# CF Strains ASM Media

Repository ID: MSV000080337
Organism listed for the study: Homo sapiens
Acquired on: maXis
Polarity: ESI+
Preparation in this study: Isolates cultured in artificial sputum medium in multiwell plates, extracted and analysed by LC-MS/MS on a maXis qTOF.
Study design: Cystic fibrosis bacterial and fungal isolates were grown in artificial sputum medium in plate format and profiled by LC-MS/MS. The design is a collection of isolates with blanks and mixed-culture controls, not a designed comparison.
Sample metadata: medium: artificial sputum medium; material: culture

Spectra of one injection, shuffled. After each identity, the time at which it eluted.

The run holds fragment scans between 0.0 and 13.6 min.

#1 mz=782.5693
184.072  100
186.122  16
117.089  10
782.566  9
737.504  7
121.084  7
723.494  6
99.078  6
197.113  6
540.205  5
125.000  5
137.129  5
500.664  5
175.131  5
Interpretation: Likely formula C44H80NO8P ([M+H]+, ion C44H81NO8P+). Observed at 9.9 min.
Peak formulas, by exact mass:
  125.000 C2H6O4P+
  184.072 C5H15NO4P+
  723.494 C41H72O8P+ loss of C3H9N
  782.566 C44H81NO8P+ (precursor)

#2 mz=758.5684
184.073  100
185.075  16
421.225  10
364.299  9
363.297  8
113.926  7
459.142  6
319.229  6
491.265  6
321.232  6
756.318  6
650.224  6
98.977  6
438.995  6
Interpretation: Level 3: PC 34:2 | C42H80NO8P | [M+H]+. Observed at 7.1 min.
Peak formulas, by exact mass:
  184.073 C5H15NO4P+

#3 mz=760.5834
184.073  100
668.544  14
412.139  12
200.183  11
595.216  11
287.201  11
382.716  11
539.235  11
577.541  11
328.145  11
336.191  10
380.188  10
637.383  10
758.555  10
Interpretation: [M+H]+ of PC 34:1, C42H82NO8P (rule-based lipid annotation). Observed at 6.6 min.
Peak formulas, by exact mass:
  184.073 C5H15NO4P+
  287.201 C19H27O2+
  336.191 C15H31NO5P+

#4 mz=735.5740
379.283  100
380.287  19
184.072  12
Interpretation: Composition C42H80NaO8+; not identified further. Class: Glycerolipids. Observed at 8.5 min.

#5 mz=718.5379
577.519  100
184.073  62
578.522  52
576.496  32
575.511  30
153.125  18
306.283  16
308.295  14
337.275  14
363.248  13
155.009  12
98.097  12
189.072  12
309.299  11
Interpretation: Composition C39H77NO8P+; not identified further. Class: Glycerophospholipids. Observed at 8.0 min.
Peak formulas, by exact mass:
  98.097 C6H12N+
  184.073 C5H15NO4P+
  308.295 C20H38NO+
  337.275 C21H37O3+
  576.496 C36H66NO4+ loss of C3H11O4P
  577.519 C37H69O4+ loss of C2H8NO4P

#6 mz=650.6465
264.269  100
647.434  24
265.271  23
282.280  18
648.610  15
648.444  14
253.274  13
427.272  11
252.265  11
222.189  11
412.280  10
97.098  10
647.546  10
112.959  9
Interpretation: ceramide; Cer 18:1;O2/24:0; C42H83NO3; [M+H]+. Observed at 12.6 min.
Peak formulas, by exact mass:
  264.269 C18H34N+
  282.280 C18H36NO+

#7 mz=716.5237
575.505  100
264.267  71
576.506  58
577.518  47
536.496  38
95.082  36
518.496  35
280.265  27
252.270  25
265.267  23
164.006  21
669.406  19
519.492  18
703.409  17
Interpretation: phosphatidylethanolamine; PE 34:2; C39H74NO8P; [M+H]+. Observed at 10.7 min.
Peak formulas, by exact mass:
  252.270 C17H34N+
  264.267 C18H34N+
  280.265 C18H34NO+
  518.496 C34H64NO2+ loss of C5H11O6P
  575.505 C37H67O4+ loss of C2H8NO4P
  577.518 C37H69O4+ loss of C2H6NO4P

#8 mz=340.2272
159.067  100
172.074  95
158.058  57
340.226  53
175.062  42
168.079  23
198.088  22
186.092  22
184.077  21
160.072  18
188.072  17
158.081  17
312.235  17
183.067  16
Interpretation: Composition C22H30NO2+; not identified further. Observed at 6.9 min.
Peak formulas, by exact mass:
  172.074 C11H10NO+ loss of C11H20O
  184.077 C12H10NO+ loss of C10H20O
  186.092 C12H12NO+ loss of C10H18O
  188.072 C11H10NO2+ loss of C11H20
  340.226 C22H30NO2+ (precursor)

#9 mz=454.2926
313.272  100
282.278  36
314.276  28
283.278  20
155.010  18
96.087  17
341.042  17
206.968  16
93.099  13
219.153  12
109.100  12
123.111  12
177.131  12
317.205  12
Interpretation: lysophosphatidylethanolamine; LPE 16:0; C21H44NO7P; [M+H]+. Observed at 6.7 min.
Peak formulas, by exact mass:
  109.100 C8H13+
  155.010 C3H8O5P+
  282.278 C18H36NO+ loss of C3H9O6P
  313.272 C19H37O3+ loss of C2H8NO4P

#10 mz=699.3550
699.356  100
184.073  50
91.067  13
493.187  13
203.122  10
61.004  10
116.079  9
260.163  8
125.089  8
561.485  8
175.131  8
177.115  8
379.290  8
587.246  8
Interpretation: Formula C38H44F2N8O3 ([M+H]+), rings plus double bonds: 20. No structure assigned. Observed at 10.5 min.
Peak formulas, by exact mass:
  91.067 C3H8FN2+
  125.089 C4H11F2N2+
  203.122 C14H16F+
  699.356 C38H45F2N8O3+ (precursor)

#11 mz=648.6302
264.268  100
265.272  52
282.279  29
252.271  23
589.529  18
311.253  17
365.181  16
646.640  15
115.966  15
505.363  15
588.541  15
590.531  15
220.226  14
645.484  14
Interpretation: Lipid: Cer 18:1;O2/24:1 (C42H81NO3, [M+H]+). Observed at 11.0 min.
Peak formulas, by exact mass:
  252.271 C17H34N+
  264.268 C18H34N+
  282.279 C18H36NO+

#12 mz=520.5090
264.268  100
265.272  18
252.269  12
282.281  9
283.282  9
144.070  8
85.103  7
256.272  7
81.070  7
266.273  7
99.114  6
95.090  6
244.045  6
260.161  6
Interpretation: Lipid: Cer 18:1;O2/16:0 (C34H67NO3, [M+H-H2O]+). Observed at 12.5 min.
Peak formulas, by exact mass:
  81.070 C6H9+
  252.269 C17H34N+
  264.268 C18H34N+
  282.281 C18H36NO+

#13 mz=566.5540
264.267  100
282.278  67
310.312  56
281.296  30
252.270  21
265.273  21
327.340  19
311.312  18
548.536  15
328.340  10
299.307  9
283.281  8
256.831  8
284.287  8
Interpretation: Lipid: Cer 18:1;O2/18:0 (C36H71NO3, [M+H]+). Observed at 10.9 min.
Peak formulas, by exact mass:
  252.270 C17H34N+
  264.267 C18H34N+
  282.278 C18H36NO+
  310.312 C20H40NO+
  548.536 C36H70NO2+ loss of H2O
